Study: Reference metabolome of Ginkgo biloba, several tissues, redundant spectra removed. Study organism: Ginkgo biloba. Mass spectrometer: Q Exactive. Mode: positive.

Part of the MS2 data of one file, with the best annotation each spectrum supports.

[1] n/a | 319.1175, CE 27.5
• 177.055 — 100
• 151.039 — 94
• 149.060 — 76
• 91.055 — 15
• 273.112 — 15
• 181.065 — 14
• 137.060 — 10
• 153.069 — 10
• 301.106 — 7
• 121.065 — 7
Likely formula C17H18O6 ([M+H]+, ion C17H19O6+).
Possible structures for C17H18O6 [M+H]+ (probability): COc1cc(C(=O)C(CO)c2ccc(O)c(OC)c2)ccc1O 0.41; Erone, COc1cc(C(=O)C(CO)Oc2ccccc2OC)ccc1O 0.18; COc1ccc(C(=O)C(O)Cc2ccc(O)c(OC)c2)c(O)c1 0.07; COc1ccc(O)c(C(=O)C(CO)c2ccc(OC)c(O)c2)c1 0.04; something else 0.30
Assigned peaks: 273.112 C16H17O4+ (loss of CH2O2); 181.065 C13H9O+ (loss of C4H10O5); 177.055 C10H9O3+ (loss of C7H10O3); 153.069 C12H9+ (loss of C5H10O6); 151.039 C8H7O3+ (loss of C9H12O3); 149.060 C9H9O2+ (loss of C8H10O4); 137.060 C8H9O2+ (loss of C9H10O4); 121.065 C8H9O+ (loss of C9H10O5); 91.055 C7H7+

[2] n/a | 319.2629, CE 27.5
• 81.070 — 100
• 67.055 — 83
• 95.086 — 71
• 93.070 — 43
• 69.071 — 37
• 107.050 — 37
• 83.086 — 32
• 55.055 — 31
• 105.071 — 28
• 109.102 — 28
The ion is C21H35O2+.
Assigned peaks: 109.102 C8H13+; 107.050 C7H7O+; 105.071 C8H9+; 95.086 C7H11+; 93.070 C7H9+; 83.086 C6H11+; 81.070 C6H9+; 69.071 C5H9+; 67.055 C5H7+; 55.055 C4H7+

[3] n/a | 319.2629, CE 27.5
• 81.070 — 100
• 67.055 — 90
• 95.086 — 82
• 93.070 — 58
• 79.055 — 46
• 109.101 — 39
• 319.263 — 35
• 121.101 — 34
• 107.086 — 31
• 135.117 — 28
The ion is C21H35O2+.
Assigned peaks: 319.263 C21H35O2+ precursor; 135.117 C10H15+ (loss of C11H20O2); 121.101 C9H13+ (loss of C12H22O2); 109.101 C8H13+; 107.086 C8H11+; 95.086 C7H11+; 93.070 C7H9+; 81.070 C6H9+; 79.055 C6H7+; 67.055 C5H7+

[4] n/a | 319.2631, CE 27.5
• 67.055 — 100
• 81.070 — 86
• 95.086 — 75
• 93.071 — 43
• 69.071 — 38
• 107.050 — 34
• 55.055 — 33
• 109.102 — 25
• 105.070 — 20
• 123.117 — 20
The ion is C21H35O2+.
Assigned peaks: 123.117 C9H15+ (loss of C12H20O2); 109.102 C8H13+; 107.050 C7H7O+; 105.070 C8H9+; 95.086 C7H11+; 93.071 C7H9+; 81.070 C6H9+; 69.071 C5H9+; 67.055 C5H7+; 55.055 C4H7+

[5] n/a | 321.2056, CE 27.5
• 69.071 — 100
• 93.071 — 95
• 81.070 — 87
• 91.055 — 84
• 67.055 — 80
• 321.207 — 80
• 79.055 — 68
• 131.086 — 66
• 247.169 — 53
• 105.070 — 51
The ion is C19H29O4+.
Assigned peaks: 321.207 C19H29O4+ precursor; 247.169 C16H23O2+ (loss of C3H6O2); 131.086 C10H11+ (loss of C9H18O4); 105.070 C8H9+; 93.071 C7H9+; 91.055 C7H7+; 81.070 C6H9+; 79.055 C6H7+; 69.071 C5H9+; 67.055 C5H7+

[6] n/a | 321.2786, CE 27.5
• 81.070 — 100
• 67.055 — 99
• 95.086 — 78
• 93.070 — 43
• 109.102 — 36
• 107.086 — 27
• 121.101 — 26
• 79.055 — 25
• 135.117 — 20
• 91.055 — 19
The ion is C21H37O2+.
Assigned peaks: 135.117 C10H15+ (loss of C11H22O2); 121.101 C9H13+; 109.102 C8H13+; 107.086 C8H11+; 95.086 C7H11+; 93.070 C7H9+; 91.055 C7H7+; 81.070 C6H9+; 79.055 C6H7+; 67.055 C5H7+

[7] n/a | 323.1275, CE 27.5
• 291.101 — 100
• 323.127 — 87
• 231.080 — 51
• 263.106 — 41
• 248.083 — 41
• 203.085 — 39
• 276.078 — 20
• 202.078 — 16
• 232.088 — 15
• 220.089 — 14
The ion is C20H19O4+.
Assigned peaks: 323.127 C20H19O4+ precursor; 291.101 C19H15O3+ (loss of CH4O); 276.078 C18H12O3+•; 263.106 C18H15O2+ (loss of C2H4O2); 248.083 C17H12O2+•; 232.088 C17H12O+•; 231.080 C17H11O+ (loss of C3H8O3); 220.089 C16H12O+•; 203.085 C16H11+ (loss of C4H8O4); 202.078 C16H10+•

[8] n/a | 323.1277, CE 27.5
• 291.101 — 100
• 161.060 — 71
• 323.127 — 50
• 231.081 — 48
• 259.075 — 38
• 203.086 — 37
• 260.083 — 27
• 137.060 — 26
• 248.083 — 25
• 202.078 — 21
The ion is C20H19O4+.
Assigned peaks: 323.127 C20H19O4+ precursor; 291.101 C19H15O3+ (loss of CH4O); 260.083 C18H12O2+•; 248.083 C17H12O2+•; 231.081 C17H11O+ (loss of C3H8O3); 203.086 C16H11+ (loss of C4H8O4); 202.078 C16H10+•; 161.060 C10H9O2+ (loss of C10H10O2); 137.060 C8H9O2+ (loss of C12H10O2)

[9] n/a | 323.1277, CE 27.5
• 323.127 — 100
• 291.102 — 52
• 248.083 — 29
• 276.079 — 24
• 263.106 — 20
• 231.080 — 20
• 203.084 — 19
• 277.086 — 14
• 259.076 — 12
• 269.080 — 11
The ion is C20H19O4+.
Assigned peaks: 323.127 C20H19O4+ precursor; 291.102 C19H15O3+ (loss of CH4O); 277.086 C18H13O3+ (loss of C2H6O); 276.079 C18H12O3+•; 263.106 C18H15O2+ (loss of C2H4O2); 259.076 C18H11O2+ (loss of C2H8O2); 248.083 C17H12O2+•

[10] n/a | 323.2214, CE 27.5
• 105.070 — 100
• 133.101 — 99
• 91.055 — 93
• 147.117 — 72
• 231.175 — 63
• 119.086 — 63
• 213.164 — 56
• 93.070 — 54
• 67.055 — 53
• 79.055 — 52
The ion is C19H31O4+.
Assigned peaks: 231.175 C16H23O+ (loss of C3H8O3); 213.164 C16H21+ (loss of C3H10O4); 147.117 C11H15+ (loss of C8H16O4); 133.101 C10H13+ (loss of C9H18O4); 119.086 C9H11+; 105.070 C8H9+; 93.070 C7H9+; 91.055 C7H7+; 79.055 C6H7+; 67.055 C5H7+

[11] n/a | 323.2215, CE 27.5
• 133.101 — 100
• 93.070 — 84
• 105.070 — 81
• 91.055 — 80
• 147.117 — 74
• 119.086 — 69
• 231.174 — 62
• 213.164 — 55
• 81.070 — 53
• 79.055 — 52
The ion is C19H31O4+.
Assigned peaks: 231.174 C16H23O+ (loss of C3H8O3); 213.164 C16H21+ (loss of C3H10O4); 147.117 C11H15+ (loss of C8H16O4); 133.101 C10H13+ (loss of C9H18O4); 119.086 C9H11+; 105.070 C8H9+; 93.070 C7H9+; 91.055 C7H7+; 81.070 C6H9+; 79.055 C6H7+

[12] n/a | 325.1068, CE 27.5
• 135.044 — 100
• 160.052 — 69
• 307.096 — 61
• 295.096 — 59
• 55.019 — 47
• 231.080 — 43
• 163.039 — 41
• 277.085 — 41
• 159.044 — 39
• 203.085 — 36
The ion is C19H17O5+.
Assigned peaks: 307.096 C19H15O4+ (loss of H2O); 295.096 C18H15O4+ (loss of CH2O); 277.085 C18H13O3+ (loss of CH4O2); 231.080 C17H11O+ (loss of C2H6O4); 203.085 C16H11+ (loss of C3H6O5); 163.039 C9H7O3+ (loss of C10H10O2); 160.052 C10H8O2+•; 159.044 C10H7O2+ (loss of C9H10O3); 135.044 C8H7O2+ (loss of C11H10O3); 55.019 C3H3O+

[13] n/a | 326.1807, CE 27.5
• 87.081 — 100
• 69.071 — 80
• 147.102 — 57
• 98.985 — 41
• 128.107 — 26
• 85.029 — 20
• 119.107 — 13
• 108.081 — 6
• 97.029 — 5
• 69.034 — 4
The ion is C13H28NO8+.
Assigned peaks: 147.102 C7H15O3+ (loss of C6H13NO5); 119.107 C6H15O2+; 97.029 C5H5O2+; 87.081 C5H11O+; 85.029 C4H5O2+; 69.071 C5H9+; 69.034 C4H5O+

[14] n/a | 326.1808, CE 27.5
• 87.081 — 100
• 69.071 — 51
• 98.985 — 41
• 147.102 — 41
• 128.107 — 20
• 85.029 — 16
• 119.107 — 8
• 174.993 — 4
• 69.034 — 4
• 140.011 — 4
The ion is C13H28NO8+.
Assigned peaks: 147.102 C7H15O3+ (loss of C6H13NO5); 119.107 C6H15O2+; 87.081 C5H11O+; 85.029 C4H5O2+; 69.071 C5H9+; 69.034 C4H5O+

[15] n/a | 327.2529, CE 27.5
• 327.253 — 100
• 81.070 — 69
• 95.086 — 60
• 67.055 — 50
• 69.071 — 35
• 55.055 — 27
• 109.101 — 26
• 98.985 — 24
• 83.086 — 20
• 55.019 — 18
The ion is C19H35O4+.
Assigned peaks: 327.253 C19H35O4+ precursor; 109.101 C8H13+; 95.086 C7H11+; 83.086 C6H11+; 81.070 C6H9+; 69.071 C5H9+; 67.055 C5H7+; 55.055 C4H7+; 55.019 C3H3O+

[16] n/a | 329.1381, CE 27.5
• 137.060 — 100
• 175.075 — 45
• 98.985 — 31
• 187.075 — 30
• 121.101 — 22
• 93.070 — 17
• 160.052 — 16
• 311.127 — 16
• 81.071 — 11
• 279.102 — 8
The ion is C19H21O5+.
Assigned peaks: 279.102 C18H15O3+ (loss of CH6O2); 187.075 C12H11O2+ (loss of C7H10O3); 175.075 C11H11O2+ (loss of C8H10O3); 160.052 C10H8O2+•; 137.060 C8H9O2+ (loss of C11H12O3); 121.101 C9H13+; 93.070 C7H9+; 81.071 C6H9+

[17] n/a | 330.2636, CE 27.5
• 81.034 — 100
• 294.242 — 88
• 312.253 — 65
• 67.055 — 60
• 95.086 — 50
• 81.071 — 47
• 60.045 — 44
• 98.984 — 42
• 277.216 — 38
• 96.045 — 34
The ion is C18H36NO4+.
Assigned peaks: 312.253 C18H34NO3+ (loss of H2O); 294.242 C18H32NO2+ (loss of 2 H2O); 277.216 C18H29O2+ (loss of 2 H2O + NH3); 96.045 C5H6NO+; 95.086 C7H11+; 81.071 C6H9+; 81.034 C5H5O+; 67.055 C5H7+; 60.045 C2H6NO+

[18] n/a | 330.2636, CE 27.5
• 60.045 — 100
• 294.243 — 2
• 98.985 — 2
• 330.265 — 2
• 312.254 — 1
The ion is C18H36NO4+.
Assigned peaks: 330.265 C18H36NO4+ precursor; 60.045 C2H6NO+

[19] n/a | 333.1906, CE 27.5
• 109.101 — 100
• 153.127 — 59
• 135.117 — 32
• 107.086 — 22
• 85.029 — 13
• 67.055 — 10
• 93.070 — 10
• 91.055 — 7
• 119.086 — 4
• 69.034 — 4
Likely formula C16H28O7 ([M+H]+, ion C16H29O7+). Likely class: Prenol lipids.
Assigned peaks: 153.127 C10H17O+ (loss of C6H12O6); 135.117 C10H15+ (loss of C6H14O7); 109.101 C8H13+; 107.086 C8H11+; 93.070 C7H9+; 91.055 C7H7+; 85.029 C4H5O2+; 67.055 C5H7+

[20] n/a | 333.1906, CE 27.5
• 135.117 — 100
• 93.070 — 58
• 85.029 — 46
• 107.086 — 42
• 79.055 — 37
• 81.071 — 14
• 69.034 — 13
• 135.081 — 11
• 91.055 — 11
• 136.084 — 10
Likely formula C16H28O7 ([M+H]+, ion C16H29O7+). Likely class: Prenol lipids.
Assigned peaks: 135.117 C10H15+ (loss of C6H14O7); 135.081 C9H11O+ (loss of C7H18O6); 107.086 C8H11+; 93.070 C7H9+; 91.055 C7H7+; 85.029 C4H5O2+; 81.071 C6H9+; 79.055 C6H7+; 69.034 C4H5O+

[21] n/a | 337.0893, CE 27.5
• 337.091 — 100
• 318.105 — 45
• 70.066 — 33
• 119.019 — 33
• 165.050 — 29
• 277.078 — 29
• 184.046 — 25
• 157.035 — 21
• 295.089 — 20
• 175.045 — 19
No confident match or formula.

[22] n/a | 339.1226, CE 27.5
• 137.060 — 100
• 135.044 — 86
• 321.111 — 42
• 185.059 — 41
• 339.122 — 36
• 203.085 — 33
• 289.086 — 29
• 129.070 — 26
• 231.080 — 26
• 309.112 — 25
The ion is C20H19O5+.
Possible structures for C20H20O6 [M+H-H2O]+ (probability): Pluviatilol, COc1cc(C2OCC3C(c4ccc5c(c4)OCO5)OCC23)ccc1O 0.32; COc1cc(C2OCC3(c4ccc5c(c4)OCO5)COCC23)ccc1O 0.06; something else 0.62
Assigned peaks: 339.122 C20H19O5+ precursor; 309.112 C19H17O4+ (loss of CH2O); 289.086 C19H13O3+ (loss of CH6O2); 203.085 C16H11+ (loss of C4H8O5); 185.059 C12H9O2+ (loss of C8H10O3); 137.060 C8H9O2+; 135.044 C8H7O2+; 129.070 C10H9+

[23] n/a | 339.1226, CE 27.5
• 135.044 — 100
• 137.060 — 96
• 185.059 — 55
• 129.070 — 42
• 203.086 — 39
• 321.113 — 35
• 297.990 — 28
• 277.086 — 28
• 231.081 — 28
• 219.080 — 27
The ion is C20H19O5+.
Possible structures for C20H20O6 [M+H-H2O]+ (probability): Pluviatilol, COc1cc(C2OCC3C(c4ccc5c(c4)OCO5)OCC23)ccc1O 0.32; COc1cc(C2OCC3(c4ccc5c(c4)OCO5)COCC23)ccc1O 0.06; something else 0.62
Assigned peaks: 321.113 C20H17O4+ (loss of H2O); 277.086 C18H13O3+ (loss of C2H6O2); 231.081 C17H11O+ (loss of C3H8O4); 219.080 C16H11O+ (loss of C4H8O4); 203.086 C16H11+ (loss of C4H8O5); 185.059 C12H9O2+ (loss of C8H10O3); 137.060 C8H9O2+; 135.044 C8H7O2+; 129.070 C10H9+

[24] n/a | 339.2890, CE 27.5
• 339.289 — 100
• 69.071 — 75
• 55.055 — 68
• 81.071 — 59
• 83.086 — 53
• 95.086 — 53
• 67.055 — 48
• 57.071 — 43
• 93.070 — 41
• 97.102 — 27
Likely formula C21H40O4 ([M+H-H2O]+, ion C21H39O3+). Likely class: Glycerolipids.
Assigned peaks: 339.289 C21H39O3+ precursor; 97.102 C7H13+; 95.086 C7H11+; 93.070 C7H9+; 83.086 C6H11+; 81.071 C6H9+; 69.071 C5H9+; 67.055 C5H7+; 57.071 C4H9+; 55.055 C4H7+

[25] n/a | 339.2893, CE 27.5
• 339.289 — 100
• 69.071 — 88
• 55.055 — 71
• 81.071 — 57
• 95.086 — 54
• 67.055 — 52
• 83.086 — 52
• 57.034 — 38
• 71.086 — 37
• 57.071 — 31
Likely formula C21H40O4 ([M+H-H2O]+, ion C21H39O3+). Likely class: Glycerolipids.
Assigned peaks: 339.289 C21H39O3+ precursor; 95.086 C7H11+; 83.086 C6H11+; 81.071 C6H9+; 71.086 C5H11+; 69.071 C5H9+; 67.055 C5H7+; 57.071 C4H9+; 57.034 C3H5O+; 55.055 C4H7+

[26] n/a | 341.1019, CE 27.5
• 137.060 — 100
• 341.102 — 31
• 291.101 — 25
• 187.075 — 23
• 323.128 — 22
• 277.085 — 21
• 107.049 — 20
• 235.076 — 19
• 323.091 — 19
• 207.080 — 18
The ion is C19H17O6+.
Assigned peaks: 341.102 C19H17O6+ precursor; 323.091 C19H15O5+ (loss of H2O); 235.076 C16H11O2+ (loss of C3H6O4); 207.080 C15H11O+ (loss of C4H6O5); 187.075 C12H11O2+ (loss of C7H6O4); 137.060 C8H9O2+; 107.049 C7H7O+

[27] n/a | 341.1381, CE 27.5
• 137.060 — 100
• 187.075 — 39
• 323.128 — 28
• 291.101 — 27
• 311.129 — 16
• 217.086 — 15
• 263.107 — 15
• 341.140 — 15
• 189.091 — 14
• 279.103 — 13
The ion is best explained as C20H21O5+.
Assigned peaks: 341.140 C20H21O5+ precursor; 323.128 C20H19O4+ (loss of H2O); 311.129 C19H19O4+ (loss of CH2O); 291.101 C19H15O3+ (loss of CH6O2); 279.103 C18H15O3+ (loss of C2H6O2); 263.107 C18H15O2+ (loss of C2H6O3); 217.086 C13H13O3+ (loss of C7H8O2); 189.091 C12H13O2+ (loss of C8H8O3); 187.075 C12H11O2+ (loss of C8H10O3); 137.060 C8H9O2+

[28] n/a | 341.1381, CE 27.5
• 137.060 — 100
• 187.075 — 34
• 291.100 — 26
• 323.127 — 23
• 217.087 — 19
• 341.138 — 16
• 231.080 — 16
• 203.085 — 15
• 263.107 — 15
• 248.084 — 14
The ion is C20H21O5+.
Assigned peaks: 341.138 C20H21O5+ precursor; 263.107 C18H15O2+ (loss of C2H6O3); 248.084 C17H12O2+•; 231.080 C17H11O+ (loss of C3H10O4); 217.087 C13H13O3+ (loss of C7H8O2); 203.085 C16H11+ (loss of C4H10O5); 187.075 C12H11O2+ (loss of C8H10O3); 137.060 C8H9O2+

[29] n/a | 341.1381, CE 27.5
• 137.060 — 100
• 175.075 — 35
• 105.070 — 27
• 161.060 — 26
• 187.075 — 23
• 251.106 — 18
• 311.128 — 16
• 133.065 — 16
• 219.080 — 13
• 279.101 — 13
The ion is C20H21O5+.
Assigned peaks: 311.128 C19H19O4+ (loss of CH2O); 279.101 C18H15O3+ (loss of C2H6O2); 219.080 C16H11O+ (loss of C4H10O4); 187.075 C12H11O2+ (loss of C8H10O3); 175.075 C11H11O2+ (loss of C9H10O3); 161.060 C10H9O2+ (loss of C10H12O3); 137.060 C8H9O2+; 133.065 C9H9O+; 105.070 C8H9+

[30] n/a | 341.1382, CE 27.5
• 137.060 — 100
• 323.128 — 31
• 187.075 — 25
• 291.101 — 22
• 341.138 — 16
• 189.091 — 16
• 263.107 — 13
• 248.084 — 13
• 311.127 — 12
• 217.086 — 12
The ion is C20H21O5+.
Assigned peaks: 341.138 C20H21O5+ precursor; 323.128 C20H19O4+ (loss of H2O); 311.127 C19H19O4+ (loss of CH2O); 291.101 C19H15O3+ (loss of CH6O2); 263.107 C18H15O2+ (loss of C2H6O3); 248.084 C17H12O2+•; 217.086 C13H13O3+ (loss of C7H8O2); 189.091 C12H13O2+ (loss of C8H8O3); 187.075 C12H11O2+ (loss of C8H10O3); 137.060 C8H9O2+

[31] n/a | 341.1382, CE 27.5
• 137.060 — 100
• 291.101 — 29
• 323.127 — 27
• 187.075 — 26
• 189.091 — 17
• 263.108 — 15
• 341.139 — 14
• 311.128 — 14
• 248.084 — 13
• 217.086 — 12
The ion is C20H21O5+.
Assigned peaks: 341.139 C20H21O5+ precursor; 323.127 C20H19O4+ (loss of H2O); 311.128 C19H19O4+ (loss of CH2O); 291.101 C19H15O3+ (loss of CH6O2); 263.108 C18H15O2+ (loss of C2H6O3); 248.084 C17H12O2+•; 217.086 C13H13O3+ (loss of C7H8O2); 189.091 C12H13O2+ (loss of C8H8O3); 187.075 C12H11O2+ (loss of C8H10O3); 137.060 C8H9O2+

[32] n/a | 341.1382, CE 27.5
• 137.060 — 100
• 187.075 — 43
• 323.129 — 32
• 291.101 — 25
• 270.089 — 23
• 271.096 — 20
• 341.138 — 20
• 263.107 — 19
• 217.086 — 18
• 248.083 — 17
The ion is C20H21O5+.
Assigned peaks: 341.138 C20H21O5+ precursor; 323.129 C20H19O4+ (loss of H2O); 291.101 C19H15O3+ (loss of CH6O2); 271.096 C16H15O4+ (loss of C4H6O); 270.089 C16H14O4+•; 263.107 C18H15O2+ (loss of C2H6O3); 248.083 C17H12O2+•; 217.086 C13H13O3+ (loss of C7H8O2); 187.075 C12H11O2+ (loss of C8H10O3); 137.060 C8H9O2+

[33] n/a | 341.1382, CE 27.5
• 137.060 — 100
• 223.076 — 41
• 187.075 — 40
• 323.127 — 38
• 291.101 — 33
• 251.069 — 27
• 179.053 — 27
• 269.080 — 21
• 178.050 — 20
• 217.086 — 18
The ion is C20H21O5+.
Assigned peaks: 323.127 C20H19O4+ (loss of H2O); 223.076 C15H11O2+ (loss of C5H10O3); 217.086 C13H13O3+ (loss of C7H8O2); 187.075 C12H11O2+ (loss of C8H10O3); 137.060 C8H9O2+

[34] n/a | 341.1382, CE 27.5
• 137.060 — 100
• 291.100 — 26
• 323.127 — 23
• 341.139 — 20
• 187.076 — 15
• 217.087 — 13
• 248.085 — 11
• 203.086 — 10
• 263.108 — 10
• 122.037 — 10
The ion is C20H21O5+.
Assigned peaks: 341.139 C20H21O5+ precursor; 323.127 C20H19O4+ (loss of H2O); 217.087 C13H13O3+ (loss of C7H8O2); 203.086 C16H11+ (loss of C4H10O5); 187.076 C12H11O2+ (loss of C8H10O3); 137.060 C8H9O2+; 122.037 C7H6O2+•

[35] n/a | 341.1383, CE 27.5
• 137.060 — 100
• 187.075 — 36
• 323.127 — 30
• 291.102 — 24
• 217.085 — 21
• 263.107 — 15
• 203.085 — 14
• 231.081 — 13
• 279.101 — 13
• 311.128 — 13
The ion is C20H21O5+.
Assigned peaks: 323.127 C20H19O4+ (loss of H2O); 311.128 C19H19O4+ (loss of CH2O); 291.102 C19H15O3+ (loss of CH6O2); 263.107 C18H15O2+ (loss of C2H6O3); 231.081 C17H11O+ (loss of C3H10O4); 217.085 C13H13O3+ (loss of C7H8O2); 203.085 C16H11+ (loss of C4H10O5); 187.075 C12H11O2+ (loss of C8H10O3); 137.060 C8H9O2+

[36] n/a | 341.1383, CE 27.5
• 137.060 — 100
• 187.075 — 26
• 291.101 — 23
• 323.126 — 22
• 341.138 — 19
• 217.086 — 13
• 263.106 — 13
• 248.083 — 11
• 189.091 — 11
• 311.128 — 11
The ion is C20H21O5+.
Assigned peaks: 341.138 C20H21O5+ precursor; 311.128 C19H19O4+ (loss of CH2O); 263.106 C18H15O2+ (loss of C2H6O3); 248.083 C17H12O2+•; 217.086 C13H13O3+ (loss of C7H8O2); 189.091 C12H13O2+ (loss of C8H8O3); 187.075 C12H11O2+ (loss of C8H10O3); 137.060 C8H9O2+

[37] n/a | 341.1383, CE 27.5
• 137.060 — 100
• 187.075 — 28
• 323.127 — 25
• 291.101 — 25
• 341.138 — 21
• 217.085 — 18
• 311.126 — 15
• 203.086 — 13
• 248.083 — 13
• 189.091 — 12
The ion is C20H21O5+.
Assigned peaks: 341.138 C20H21O5+ precursor; 323.127 C20H19O4+ (loss of H2O); 291.101 C19H15O3+ (loss of CH6O2); 248.083 C17H12O2+•; 203.086 C16H11+ (loss of C4H10O5); 189.091 C12H13O2+ (loss of C8H8O3); 187.075 C12H11O2+ (loss of C8H10O3); 137.060 C8H9O2+

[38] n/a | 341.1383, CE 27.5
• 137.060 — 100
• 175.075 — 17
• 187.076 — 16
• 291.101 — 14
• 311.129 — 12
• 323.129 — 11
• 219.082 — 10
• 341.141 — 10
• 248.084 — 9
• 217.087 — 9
The ion is C20H21O5+.
Assigned peaks: 341.141 C20H21O5+ precursor; 323.129 C20H19O4+ (loss of H2O); 311.129 C19H19O4+ (loss of CH2O); 291.101 C19H15O3+ (loss of CH6O2); 217.087 C13H13O3+ (loss of C7H8O2); 187.076 C12H11O2+ (loss of C8H10O3); 175.075 C11H11O2+ (loss of C9H10O3); 137.060 C8H9O2+
